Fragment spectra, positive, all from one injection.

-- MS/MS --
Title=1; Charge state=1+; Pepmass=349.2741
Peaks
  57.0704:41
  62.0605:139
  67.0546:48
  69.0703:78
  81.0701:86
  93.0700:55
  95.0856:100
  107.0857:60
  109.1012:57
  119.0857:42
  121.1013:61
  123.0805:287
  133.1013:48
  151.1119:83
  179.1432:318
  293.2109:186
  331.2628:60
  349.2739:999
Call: Ion formula C22H37O3+; adduct and structure open. Estimated probability 0.99. Elutes at 4.8 min.
Peak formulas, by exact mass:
- 349.2739 = C22H37O3+ (precursor)
- 331.2628 = C22H35O2+ (loss of H2O)
- 293.2109 = C18H29O3+ (loss of C4H8)
- 179.1432 = C12H19O+ (loss of C10H18O2)
- 151.1119 = C10H15O+ (loss of C12H22O2)
- 133.1013 = C10H13+
- 123.0805 = C8H11O+
- 119.0857 = C9H11+
- 109.1012 = C8H13+
- 107.0857 = C8H11+
- 95.0856 = C7H11+
- 93.0700 = C7H9+
- 81.0701 = C6H9+
- 69.0703 = C5H9+
- 67.0546 = C5H7+
- 57.0704 = C4H9+

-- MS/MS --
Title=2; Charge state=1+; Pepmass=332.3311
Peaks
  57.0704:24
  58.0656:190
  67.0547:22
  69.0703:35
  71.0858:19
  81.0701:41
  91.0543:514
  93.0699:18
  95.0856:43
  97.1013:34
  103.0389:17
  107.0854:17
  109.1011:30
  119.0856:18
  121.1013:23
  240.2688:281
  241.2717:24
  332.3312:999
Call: [M]+ of C23H42N: Benzyl-dimethyl-tetradecylammonium, CCCCCCCCCCCCCC[N+](C)(C)Cc1ccccc1, or an isomer much like it. Likely class: Benzene and substituted derivatives. Estimated probability 0.93. Elutes at 4.9 min.
Peak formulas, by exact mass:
- 332.3312 = C23H42N+ (precursor)
- 240.2688 = C16H34N+ (loss of C7H8)
- 109.1011 = C8H13+
- 97.1013 = C7H13+
- 95.0856 = C7H11+
- 91.0543 = C7H7+
- 81.0701 = C6H9+
- 69.0703 = C5H9+
- 67.0547 = C5H7+
- 58.0656 = C3H8N+
- 57.0704 = C4H9+
Ranked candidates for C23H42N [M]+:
- Benzyl-dimethyl-tetradecylammonium, CCCCCCCCCCCCCC[N+](C)(C)Cc1ccccc1 (93%)
- none of these (7%)

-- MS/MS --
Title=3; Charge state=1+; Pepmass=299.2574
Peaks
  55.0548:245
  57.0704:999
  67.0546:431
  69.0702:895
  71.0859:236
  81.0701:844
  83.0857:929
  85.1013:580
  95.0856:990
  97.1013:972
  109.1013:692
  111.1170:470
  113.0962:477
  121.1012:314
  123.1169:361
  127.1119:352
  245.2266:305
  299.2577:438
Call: Ion formula C18H35O3+; adduct and structure open. Estimated probability 1.00. Elutes at 4.9 min.
Peak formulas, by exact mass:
- 299.2577 = C18H35O3+ (precursor)
- 245.2266 = C18H29+ (loss of 3 H2O)
- 127.1119 = C8H15O+ (loss of C10H20O2)
- 123.1169 = C9H15+ (loss of C9H20O3)
- 113.0962 = C7H13O+ (loss of C11H22O2)
- 111.1170 = C8H15+ (loss of C10H20O3)
- 109.1013 = C8H13+ (loss of C10H22O3)
- 97.1013 = C7H13+
- 95.0856 = C7H11+
- 85.1013 = C6H13+
- 83.0857 = C6H11+
- 81.0701 = C6H9+
- 71.0859 = C5H11+
- 69.0702 = C5H9+
- 67.0546 = C5H7+
- 57.0704 = C4H9+
- 55.0548 = C4H7+

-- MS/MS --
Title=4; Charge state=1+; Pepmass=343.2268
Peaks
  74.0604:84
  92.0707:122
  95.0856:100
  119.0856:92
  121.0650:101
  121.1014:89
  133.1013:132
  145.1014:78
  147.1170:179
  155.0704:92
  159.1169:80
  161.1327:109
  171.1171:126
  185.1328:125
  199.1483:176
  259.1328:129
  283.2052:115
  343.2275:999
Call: Ion formula C22H31O3+; adduct and structure open. Estimated probability 1.00. Elutes at 4.9 min.
Peak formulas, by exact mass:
- 343.2275 = C22H31O3+ (precursor)
- 283.2052 = C20H27O+ (loss of C2H4O2)
- 259.1328 = C16H19O3+ (loss of C6H12)
- 199.1483 = C15H19+ (loss of C7H12O3)
- 185.1328 = C14H17+ (loss of C8H14O3)
- 171.1171 = C13H15+ (loss of C9H16O3)
- 161.1327 = C12H17+ (loss of C10H14O3)
- 159.1169 = C12H15+ (loss of C10H16O3)
- 155.0704 = C8H11O3+ (loss of C14H20)
- 147.1170 = C11H15+ (loss of C11H16O3)
- 145.1014 = C11H13+ (loss of C11H18O3)
- 133.1013 = C10H13+
- 121.0650 = C8H9O+
- 119.0856 = C9H11+
- 95.0856 = C7H11+
Ranked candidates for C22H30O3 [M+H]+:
- 9,10-Deoxytridachione, CCC=C(C)C1C(C)=CC(C)=CC1(C)c1oc(OC)c(C)c(=O)c1C (24%)
- CCC1C2(C)C=C(C)C=C(C)C2C1(C)c1oc(OC)c(C)c(=O)c1C (5%)
- CCC=C(C)C=C(C)C=C(C)C=C(C)c1oc(OC)c(C)c(=O)c1C (4%)
- none of these (67%)

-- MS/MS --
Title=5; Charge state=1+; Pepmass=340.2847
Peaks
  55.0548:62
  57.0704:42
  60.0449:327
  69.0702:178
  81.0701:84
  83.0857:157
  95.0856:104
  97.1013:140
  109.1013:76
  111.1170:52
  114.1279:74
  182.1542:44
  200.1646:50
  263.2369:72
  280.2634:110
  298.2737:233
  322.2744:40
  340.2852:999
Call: C20H38NO3+; most likely C20H37NO3 as [M+H]+. No structure assigned. Estimated probability 0.79. Elutes at 4.9 min.
Peak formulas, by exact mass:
- 340.2852 = C20H38NO3+ (precursor)
- 322.2744 = C20H36NO2+ (loss of H2O)
- 298.2737 = C18H36NO2+ (loss of C2H2O)
- 280.2634 = C18H34NO+ (loss of C2H4O2)
- 263.2369 = C18H31O+ (loss of C2H7NO2)
- 200.1646 = C11H22NO2+ (loss of C9H16O)
- 182.1542 = C11H20NO+ (loss of C9H18O2)
- 114.1279 = C7H16N+
- 111.1170 = C8H15+
- 109.1013 = C8H13+
- 97.1013 = C7H13+
- 95.0856 = C7H11+
- 83.0857 = C6H11+
- 81.0701 = C6H9+
- 69.0702 = C5H9+
- 60.0449 = C2H6NO+
- 57.0704 = C4H9+
- 55.0548 = C4H7+

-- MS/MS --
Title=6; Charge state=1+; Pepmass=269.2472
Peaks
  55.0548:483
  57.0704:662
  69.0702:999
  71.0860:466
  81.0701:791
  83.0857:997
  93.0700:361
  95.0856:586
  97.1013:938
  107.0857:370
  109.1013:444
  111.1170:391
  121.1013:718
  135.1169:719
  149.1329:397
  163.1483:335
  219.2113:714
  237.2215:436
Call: Ion formula C17H33O2+; adduct and structure open. Likely class: Fatty Acyls. Estimated probability 1.00. Elutes at 4.9 min.
Peak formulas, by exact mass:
- 237.2215 = C16H29O+ (loss of CH4O)
- 219.2113 = C16H27+ (loss of CH6O2)
- 135.1169 = C10H15+ (loss of C7H18O2)
- 111.1170 = C8H15+ (loss of C9H18O2)
- 109.1013 = C8H13+ (loss of C9H20O2)
- 107.0857 = C8H11+ (loss of C9H22O2)
- 97.1013 = C7H13+ (loss of C10H20O2)
- 95.0856 = C7H11+ (loss of C10H22O2)
- 93.0700 = C7H9+ (loss of C10H24O2)
- 83.0857 = C6H11+ (loss of C11H22O2)
- 81.0701 = C6H9+ (loss of C11H24O2)
- 71.0860 = C5H11+ (loss of C12H22O2)
- 69.0702 = C5H9+
- 57.0704 = C4H9+
- 55.0548 = C4H7+
Ranked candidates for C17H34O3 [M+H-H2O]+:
- methyl 7-hydroxyhexadecanoate, CCCCCCCCCC(O)CCCCCC(=O)OC (7%)
- methyl 10-hydroxyhexadecanoate, CCCCCCC(O)CCCCCCCCC(=O)OC (7%)
- methyl 8-hydroxyhexadecanoate, CCCCCCCCC(O)CCCCCCC(=O)OC (6%)
- methyl 6-hydroxyhexadecanoate, CCCCCCCCCCC(O)CCCCC(=O)OC (5%)
- methyl 9-hydroxyhexadecanoate, CCCCCCCC(O)CCCCCCCC(=O)OC (3%)
- none of these (72%)

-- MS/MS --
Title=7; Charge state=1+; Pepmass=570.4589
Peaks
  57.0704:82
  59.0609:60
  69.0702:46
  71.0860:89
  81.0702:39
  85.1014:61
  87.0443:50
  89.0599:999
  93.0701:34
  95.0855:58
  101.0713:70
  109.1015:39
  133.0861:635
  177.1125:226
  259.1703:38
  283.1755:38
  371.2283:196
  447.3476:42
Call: C29H64NO9+; most likely C29H60O9 as [M+NH4]+. No structure assigned. Likely class: Organooxygen compounds. Estimated probability 0.92. Elutes at 5.1 min.
Peak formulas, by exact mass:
- 371.2283 = C16H35O9+ (loss of C13H29N)
- 177.1125 = C8H17O4+
- 133.0861 = C6H13O3+
- 95.0855 = C7H11+
- 89.0599 = C4H9O2+
- 87.0443 = C4H7O2+
- 85.1014 = C6H13+
- 71.0860 = C5H11+
- 69.0702 = C5H9+
- 57.0704 = C4H9+
Ranked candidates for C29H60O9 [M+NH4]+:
- CCCCCCCCCCCC(C)OCCOCCOCCOCCOCCOCCOCCOCCO (26%)
- CCCCCCCCCCCCCOCCOCCOCCOCCOCCOCCOCCOCCO (14%)
- CCCCCCCCCCC(CC)OCCOCCOCCOCCOCCOCCOCCOCCO (in silico) (4%)
- CCCCCCC(CCCCCC)OCCOCCOCCOCCOCCOCCOCCOCCO (in silico) (3%)
- none of these (53%)

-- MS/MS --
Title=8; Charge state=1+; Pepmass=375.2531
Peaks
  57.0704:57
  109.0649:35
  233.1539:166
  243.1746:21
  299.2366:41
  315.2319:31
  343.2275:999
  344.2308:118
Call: C23H35O4+; most likely C23H34O4 as [M+H]+. No structure assigned. Likely class: Organooxygen compounds. Estimated probability 0.97. Elutes at 5.1 min.
Peak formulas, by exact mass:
- 343.2275 = C22H31O3+ (loss of CH4O)
- 299.2366 = C21H31O+ (loss of C2H4O3)
- 233.1539 = C15H21O2+ (loss of C8H14O2)
- 57.0704 = C4H9+
Ranked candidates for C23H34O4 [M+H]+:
- COC(=O)C1CCCCC1C(=O)c1cc(C(C)(C)C)c(O)c(C(C)(C)C)c1 (in silico) (10%)
- none of these (90%)

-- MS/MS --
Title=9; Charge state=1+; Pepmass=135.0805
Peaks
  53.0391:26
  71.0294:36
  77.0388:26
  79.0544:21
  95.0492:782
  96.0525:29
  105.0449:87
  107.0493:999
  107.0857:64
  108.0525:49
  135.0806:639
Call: Ion formula C9H11O+; adduct and structure open. Likely class: Phenol ethers. Estimated probability 1.00. Elutes at 5.1 min.
Peak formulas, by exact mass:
- 135.0806 = C9H11O+ (precursor)
- 107.0857 = C8H11+ (loss of CO)
- 107.0493 = C7H7O+ (loss of C2H4)
- 95.0492 = C6H7O+ (loss of C3H4)

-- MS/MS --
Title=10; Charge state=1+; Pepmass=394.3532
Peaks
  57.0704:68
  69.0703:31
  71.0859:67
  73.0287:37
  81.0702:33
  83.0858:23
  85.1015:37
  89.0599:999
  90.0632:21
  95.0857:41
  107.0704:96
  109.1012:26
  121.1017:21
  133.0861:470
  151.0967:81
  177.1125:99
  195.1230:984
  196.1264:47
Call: C21H48NO5+; most likely C21H44O5 as [M+NH4]+. No structure assigned. Likely class: Organooxygen compounds. Estimated probability 0.98. Elutes at 5.1 min.
Peak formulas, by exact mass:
- 195.1230 = C8H19O5+ (loss of C13H29N)
- 151.0967 = C6H15O4+
- 107.0704 = C4H11O3+
- 95.0857 = C7H11+
- 71.0859 = C5H11+
- 57.0704 = C4H9+
Ranked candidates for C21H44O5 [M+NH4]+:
- 2-[2-[2-(2-tridecoxyethoxy)ethoxy]ethoxy]ethanol, CCCCCCCCCCCCCOCCOCCOCCOCCO (13%)
- 2-[2-[2-(2-tridecan-7-yloxyethoxy)ethoxy]ethoxy]ethanol, CCCCCCC(CCCCCC)OCCOCCOCCOCCO (6%)
- CCCCCCCCCCCC(C)OCCOCCOCCOCCO (in silico) (4%)
- none of these (77%)

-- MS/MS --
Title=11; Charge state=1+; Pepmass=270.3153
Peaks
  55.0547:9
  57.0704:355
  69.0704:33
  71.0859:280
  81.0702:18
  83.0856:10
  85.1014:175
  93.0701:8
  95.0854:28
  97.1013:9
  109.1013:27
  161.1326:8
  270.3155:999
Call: Ion formula C18H40N+; adduct and structure open. Likely class: Organonitrogen compounds. Estimated probability 1.00. Elutes at 5.2 min.
Peak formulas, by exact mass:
- 270.3155 = C18H40N+ (precursor)
- 85.1014 = C6H13+ (loss of C12H27N)
- 71.0859 = C5H11+ (loss of C13H29N)
- 69.0704 = C5H9+
- 57.0704 = C4H9+

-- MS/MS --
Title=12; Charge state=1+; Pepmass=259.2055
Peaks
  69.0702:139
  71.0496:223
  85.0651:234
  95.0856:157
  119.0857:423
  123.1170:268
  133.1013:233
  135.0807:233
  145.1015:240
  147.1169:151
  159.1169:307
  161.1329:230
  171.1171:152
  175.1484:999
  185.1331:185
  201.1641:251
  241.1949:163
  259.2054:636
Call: Ion formula C18H27O+; adduct and structure open. Likely class: Prenol lipids. Estimated probability 1.00. Elutes at 5.2 min.
Peak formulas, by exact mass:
- 259.2054 = C18H27O+ (precursor)
- 241.1949 = C18H25+ (loss of H2O)
- 201.1641 = C15H21+ (loss of C3H6O)
- 185.1331 = C14H17+ (loss of C4H10O)
- 175.1484 = C13H19+ (loss of C5H8O)
- 171.1171 = C13H15+ (loss of C5H12O)
- 161.1329 = C12H17+ (loss of C6H10O)
- 159.1169 = C12H15+ (loss of C6H12O)
- 147.1169 = C11H15+ (loss of C7H12O)
- 145.1015 = C11H13+ (loss of C7H14O)
- 135.0807 = C9H11O+ (loss of C9H16)
- 133.1013 = C10H13+ (loss of C8H14O)
- 123.1170 = C9H15+ (loss of C9H12O)
- 119.0857 = C9H11+ (loss of C9H16O)
- 95.0856 = C7H11+ (loss of C11H16O)
- 85.0651 = C5H9O+ (loss of C13H18)
- 71.0496 = C4H7O+ (loss of C14H20)
- 69.0702 = C5H9+ (loss of C13H18O)

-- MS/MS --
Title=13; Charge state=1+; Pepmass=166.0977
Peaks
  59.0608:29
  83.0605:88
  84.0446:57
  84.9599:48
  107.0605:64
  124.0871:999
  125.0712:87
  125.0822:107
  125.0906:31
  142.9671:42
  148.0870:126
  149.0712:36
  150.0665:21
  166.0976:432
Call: C8H12N3O+; most likely C8H11N3O as [M+H]+. No structure assigned. Estimated probability 0.88. Elutes at 5.2 min.
Peak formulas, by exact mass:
- 166.0976 = C8H12N3O+ (precursor)
- 148.0870 = C8H10N3+ (loss of H2O)
- 125.0712 = C6H9N2O+ (loss of C2H3N)
- 124.0871 = C6H10N3+ (loss of C2H2O)
- 107.0605 = C6H7N2+ (loss of C2H5NO)
- 84.0446 = C4H6NO+ (loss of C4H6N2)
- 83.0605 = C4H7N2+ (loss of C4H5NO)
Ranked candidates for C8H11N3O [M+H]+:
- N-(2,5-dimethylpyrimidin-4-yl)acetamide, CC(=O)Nc1nc(C)ncc1C (in silico) (9%)
- CC(=O)Nc1cnc(C)nc1C (in silico) (4%)
- CC(=O)Nc1nc(C)cnc1C (in silico) (4%)
- none of these (83%)

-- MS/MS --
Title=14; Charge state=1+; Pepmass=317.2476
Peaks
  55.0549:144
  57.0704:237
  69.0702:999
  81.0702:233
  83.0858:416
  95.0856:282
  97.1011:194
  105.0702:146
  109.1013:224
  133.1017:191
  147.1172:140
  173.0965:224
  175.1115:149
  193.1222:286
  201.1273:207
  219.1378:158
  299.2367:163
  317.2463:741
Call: C21H33O2+; most likely C21H32O2 as [M+H]+. No structure assigned. Estimated probability 0.84. Elutes at 5.3 min.
Peak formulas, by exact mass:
- 317.2463 = C21H33O2+ (precursor)
- 299.2367 = C21H31O+ (loss of H2O)
- 219.1378 = C14H19O2+ (loss of C7H14)
- 201.1273 = C14H17O+ (loss of C7H16O)
- 193.1222 = C12H17O2+ (loss of C9H16)
- 175.1115 = C12H15O+ (loss of C9H18O)
- 173.0965 = C12H13O+ (loss of C9H20O)
- 147.1172 = C11H15+ (loss of C10H18O2)
- 133.1017 = C10H13+ (loss of C11H20O2)
- 109.1013 = C8H13+
- 105.0702 = C8H9+
- 97.1011 = C7H13+
- 95.0856 = C7H11+
- 83.0858 = C6H11+
- 81.0702 = C6H9+
- 69.0702 = C5H9+
- 57.0704 = C4H9+
- 55.0549 = C4H7+
Ranked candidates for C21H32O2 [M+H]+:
- CC(C)C(C)C=CC(C)C1CCC2C3=CC(=O)OC3CCC21C (in silico) (13%)
- none of these (87%)

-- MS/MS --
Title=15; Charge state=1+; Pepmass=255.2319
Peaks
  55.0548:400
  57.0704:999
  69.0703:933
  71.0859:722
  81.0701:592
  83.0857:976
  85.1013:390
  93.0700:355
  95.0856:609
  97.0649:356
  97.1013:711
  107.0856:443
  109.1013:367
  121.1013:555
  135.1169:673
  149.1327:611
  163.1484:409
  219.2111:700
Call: Ion formula C16H31O2+; adduct and structure open. Likely class: Fatty Acyls. Estimated probability 1.00. Elutes at 5.3 min.
Peak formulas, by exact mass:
- 219.2111 = C16H27+ (loss of 2 H2O)
- 135.1169 = C10H15+ (loss of C6H16O2)
- 109.1013 = C8H13+ (loss of C8H18O2)
- 107.0856 = C8H11+ (loss of C8H20O2)
- 97.1013 = C7H13+ (loss of C9H18O2)
- 97.0649 = C6H9O+ (loss of C10H22O)
- 95.0856 = C7H11+ (loss of C9H20O2)
- 93.0700 = C7H9+ (loss of C9H22O2)
- 85.1013 = C6H13+ (loss of C10H18O2)
- 83.0857 = C6H11+ (loss of C10H20O2)
- 81.0701 = C6H9+ (loss of C10H22O2)
- 71.0859 = C5H11+ (loss of C11H20O2)
- 69.0703 = C5H9+ (loss of C11H22O2)
- 57.0704 = C4H9+ (loss of C12H22O2)
- 55.0548 = C4H7+

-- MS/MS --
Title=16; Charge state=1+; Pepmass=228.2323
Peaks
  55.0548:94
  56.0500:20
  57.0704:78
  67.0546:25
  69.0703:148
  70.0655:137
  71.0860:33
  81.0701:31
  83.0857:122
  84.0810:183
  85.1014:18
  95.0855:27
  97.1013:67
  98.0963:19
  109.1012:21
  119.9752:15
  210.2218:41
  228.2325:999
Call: Ion formula C14H30NO+; adduct and structure open. Estimated probability 1.00. Elutes at 5.4 min.
Peak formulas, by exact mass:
- 228.2325 = C14H30NO+ (precursor)
- 210.2218 = C14H28N+ (loss of H2O)
- 109.1012 = C8H13+ (loss of C6H17NO)
- 98.0963 = C6H12N+ (loss of C8H18O)
- 97.1013 = C7H13+ (loss of C7H17NO)
- 95.0855 = C7H11+ (loss of C7H19NO)
- 85.1014 = C6H13+ (loss of C8H17NO)
- 84.0810 = C5H10N+ (loss of C9H20O)
- 83.0857 = C6H11+ (loss of C8H19NO)
- 81.0701 = C6H9+ (loss of C8H21NO)
- 71.0860 = C5H11+ (loss of C9H19NO)
- 70.0655 = C4H8N+ (loss of C10H22O)
- 69.0703 = C5H9+ (loss of C9H21NO)
- 67.0546 = C5H7+ (loss of C9H23NO)
- 57.0704 = C4H9+ (loss of C10H21NO)
- 56.0500 = C3H6N+ (loss of C11H24O)
- 55.0548 = C4H7+ (loss of C10H23NO)

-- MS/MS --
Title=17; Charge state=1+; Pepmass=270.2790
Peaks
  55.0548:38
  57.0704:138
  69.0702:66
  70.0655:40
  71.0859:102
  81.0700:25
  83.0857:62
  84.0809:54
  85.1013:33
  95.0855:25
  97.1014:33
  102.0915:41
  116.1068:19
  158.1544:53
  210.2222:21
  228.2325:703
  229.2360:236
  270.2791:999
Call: C17H36NO+; most likely C17H35NO as [M+H]+. No structure assigned. Estimated probability 0.97. Elutes at 5.4 min.
Peak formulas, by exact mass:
- 270.2791 = C17H36NO+ (precursor)
- 228.2325 = C14H30NO+ (loss of C3H6)
- 158.1544 = C9H20NO+ (loss of C8H16)
- 102.0915 = C5H12NO+ (loss of C12H24)
- 97.1014 = C7H13+ (loss of C10H23NO)
- 85.1013 = C6H13+ (loss of C11H23NO)
- 84.0809 = C5H10N+ (loss of C12H26O)
- 83.0857 = C6H11+ (loss of C11H25NO)
- 71.0859 = C5H11+ (loss of C12H25NO)
- 70.0655 = C4H8N+
- 69.0702 = C5H9+
- 57.0704 = C4H9+
- 55.0548 = C4H7+

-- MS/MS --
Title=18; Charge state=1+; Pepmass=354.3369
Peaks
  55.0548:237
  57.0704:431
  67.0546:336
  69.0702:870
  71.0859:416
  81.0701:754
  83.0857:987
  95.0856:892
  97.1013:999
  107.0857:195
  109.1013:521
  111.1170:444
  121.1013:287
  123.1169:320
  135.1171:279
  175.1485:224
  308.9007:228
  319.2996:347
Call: Level 3: related to FA 22:1 amide, with +O (+15.9949 Da). That gives C22H43NO2 ([M+H]+). Reads as an extra oxygen (hydroxylated or oxidized form). The formula is firmer than the structure. Elutes at 5.4 min.
Peak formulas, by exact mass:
- 319.2996 = C22H39O+ (loss of H2O + NH3)
- 135.1171 = C10H15+
- 123.1169 = C9H15+
- 111.1170 = C8H15+
- 109.1013 = C8H13+
- 107.0857 = C8H11+
- 97.1013 = C7H13+
- 95.0856 = C7H11+
- 83.0857 = C6H11+
- 81.0701 = C6H9+
- 71.0859 = C5H11+
- 69.0702 = C5H9+
- 67.0546 = C5H7+
- 57.0704 = C4H9+
- 55.0548 = C4H7+

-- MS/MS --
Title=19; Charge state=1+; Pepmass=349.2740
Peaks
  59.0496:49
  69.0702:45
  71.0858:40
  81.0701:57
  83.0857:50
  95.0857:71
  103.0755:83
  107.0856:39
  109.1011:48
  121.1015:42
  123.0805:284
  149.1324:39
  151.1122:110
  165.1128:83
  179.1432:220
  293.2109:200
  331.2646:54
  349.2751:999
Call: Ion formula C22H37O3+; adduct and structure open. Estimated probability 1.00. Elutes at 5.4 min.
Peak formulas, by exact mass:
- 349.2751 = C22H37O3+ (precursor)
- 331.2646 = C22H35O2+ (loss of H2O)
- 293.2109 = C18H29O3+ (loss of C4H8)
- 179.1432 = C12H19O+ (loss of C10H18O2)
- 151.1122 = C10H15O+ (loss of C12H22O2)
- 149.1324 = C11H17+
- 123.0805 = C8H11O+
- 109.1011 = C8H13+
- 107.0856 = C8H11+
- 103.0755 = C5H11O2+
- 95.0857 = C7H11+
- 83.0857 = C6H11+
- 81.0701 = C6H9+
- 71.0858 = C5H11+
- 69.0702 = C5H9+
- 59.0496 = C3H7O+

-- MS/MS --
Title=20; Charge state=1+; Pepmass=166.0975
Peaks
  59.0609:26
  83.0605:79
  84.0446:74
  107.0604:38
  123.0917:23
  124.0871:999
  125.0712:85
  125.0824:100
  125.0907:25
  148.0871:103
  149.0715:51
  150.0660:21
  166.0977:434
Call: C8H12N3O+; most likely C8H11N3O as [M+H]+. No structure assigned. Estimated probability 0.89. Elutes at 5.8 min.
Peak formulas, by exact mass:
- 166.0977 = C8H12N3O+ (precursor)
- 149.0715 = C8H9N2O+ (loss of NH3)
- 148.0871 = C8H10N3+ (loss of H2O)
- 125.0712 = C6H9N2O+ (loss of C2H3N)
- 124.0871 = C6H10N3+ (loss of C2H2O)
- 84.0446 = C4H6NO+ (loss of C4H6N2)
- 83.0605 = C4H7N2+ (loss of C4H5NO)
Ranked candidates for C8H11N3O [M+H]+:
- N-(2,5-dimethylpyrimidin-4-yl)acetamide, CC(=O)Nc1nc(C)ncc1C (in silico) (9%)
- CC(=O)Nc1cnc(C)nc1C (in silico) (4%)
- CC(=O)Nc1nc(C)cnc1C (in silico) (4%)
- none of these (83%)

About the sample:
Source given for the study: environmental samples
MS platform: Q Exactive
Preparation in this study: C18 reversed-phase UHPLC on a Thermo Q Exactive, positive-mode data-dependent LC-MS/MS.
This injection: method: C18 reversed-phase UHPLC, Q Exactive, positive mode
Project: EMP 500 Metabolomics
